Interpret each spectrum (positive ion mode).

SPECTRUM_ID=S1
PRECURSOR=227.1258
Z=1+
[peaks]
69.0702  287 C5H9+; 81.0701  222 C6H9+; 83.0857  248 C6H11+; 85.0286  217 C4H5O2+; 97.1013  260 C7H13+; 107.0855  216 C8H11+; 121.1011  242 C9H13+; 151.0389  479; 167.0704  999 C9H11O3+ loss of C3H8O; 191.1065  198 C12H15O2+ loss of 2 H2O
END
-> Ion formula C12H19O4+; adduct and structure open. Retention 11 s.

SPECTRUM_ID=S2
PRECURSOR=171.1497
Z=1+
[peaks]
55.0547  693 C4H7+; 69.0702  417 C5H9+; 72.0447  547 C3H6NO+ loss of C6H13N; 83.0856  631 C6H11+ loss of C3H8N2O; 89.0710  830 C3H9N2O+ loss of C6H10; 97.1013  691 C7H13+ loss of C2H6N2O; 107.0854  262 C8H11+ loss of CH8N2O; 111.0441  307; 125.0961  240 C8H13O+ loss of CH6N2; 171.1494  999 C9H19N2O+ precursor
END
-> Ion formula C9H19N2O+; adduct and structure open. Retention 4 s.

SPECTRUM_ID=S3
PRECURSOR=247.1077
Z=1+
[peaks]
83.0604  85 C4H7N2+; 84.0446  616 C4H6NO+; 91.0543  999 C7H7+ benzyl/tropylium; 101.0709  51 C4H9N2O+; 102.0549  83; 129.0658  662 C5H9N2O2+; 130.0500  103; 130.0647  57; 136.0758  674 C8H10NO+
END
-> Antineoplaston A10, C13H14N2O3, [M+H]+, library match (level 2). SMILES O=C1CCC(NC(=O)Cc2ccccc2)C(=O)N1 No standard was run, so an isomer is possible. (Carboxylic acids and derivatives). Retention 4 s.

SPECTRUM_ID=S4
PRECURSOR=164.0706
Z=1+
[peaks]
91.0543  147 C7H7+ loss of C2H3NO2; 95.0491  79 C6H7O+ loss of C3H3NO; 105.0335  165 C7H5O+ loss of C2H5NO; 106.0369  286; 119.0491  145 C8H7O+ loss of CH3NO; 123.0440  167 C7H7O2+ loss of C2H3N; 136.0754  79 C8H10NO+ loss of CO; 146.0238  155; 147.0442  503 C9H7O2+ loss of NH3; 164.0707  999 C9H10NO2+ precursor
END
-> Ion formula C9H10NO2+; adduct and structure open. Retention 9 s.

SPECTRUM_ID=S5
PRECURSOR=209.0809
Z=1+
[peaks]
105.0335  519 C7H5O+; 121.1014  94 C9H13+ loss of C2O4; 123.0440  236 C7H7O2+ loss of C4H6O2; 131.0492  413 C9H7O+ loss of C2H6O3; 134.0600  421; 135.0442  379 C8H7O2+ loss of C3H6O2; 147.0441  106 C9H7O2+ loss of C2H6O2; 149.0598  999 C9H9O2+ loss of C2H4O2; 162.0550  126; 163.1118  109
END
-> Ion formula C11H13O4+; adduct and structure open. Retention 5 s.

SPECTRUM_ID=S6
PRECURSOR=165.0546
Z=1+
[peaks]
67.0547  144 C5H7+ loss of C4H2O3; 91.0543  190 C7H7+ loss of C2H2O3; 95.0492  263 C6H7O+ loss of C3H2O2; 119.0492  322 C8H7O+ loss of CH2O2; 119.0856  158; 120.0809  153; 123.0440  410 C7H7O2+ loss of C2H2O; 137.0600  150 C8H9O2+ loss of CO; 138.0549  225; 147.0441  999 C9H7O2+ loss of H2O
END
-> Level 4: C9H9O3+. Retention 11 s.

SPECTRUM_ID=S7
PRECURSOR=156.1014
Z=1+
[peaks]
55.0547  589 C4H7+; 67.0546  580 C5H7+ loss of C3H7NO2; 69.0703  829 C5H9+ loss of C3H5NO2; 81.0700  605 C6H9+ loss of C2H5NO2; 83.0857  717 C6H11+ loss of C2H3NO2; 95.0491  469 C6H7O+ loss of C2H7NO; 95.0856  727 C7H11+ loss of CH3NO2; 109.1012  518; 111.0441  559 C6H7O2+ loss of C2H7N; 156.1019  999 C8H14NO2+ precursor
END
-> Ion formula C8H14NO2+; adduct and structure open. Retention 7 s.

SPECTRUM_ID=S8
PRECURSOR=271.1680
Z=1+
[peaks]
81.0701  220 C6H9+; 95.0856  203 C7H11+; 130.0499  191; 133.0646  681 C9H9O+; 157.0650  825 C11H9O+; 159.0805  524 C11H11O+; 197.0966  308 C14H13O+ loss of C4H10O; 201.1275  160 C14H17O+ loss of C4H6O; 253.1587  999 C18H21O+ loss of H2O; 271.1689  451 C18H23O2+ precursor
END
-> Ion formula C18H23O2+; adduct and structure open. Class: Steroids and steroid derivatives. Retention 6 s.

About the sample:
Organism or sample type: Homo sapiens
Mass spectrometer: Q Exactive
Study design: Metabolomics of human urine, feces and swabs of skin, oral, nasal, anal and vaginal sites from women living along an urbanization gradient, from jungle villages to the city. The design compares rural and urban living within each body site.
Extract: methanol
Clinical group: healthy
Method: C18 positive ESI, Q Exactive
Material: urine
Study: Amerindians UrbanizationGradient
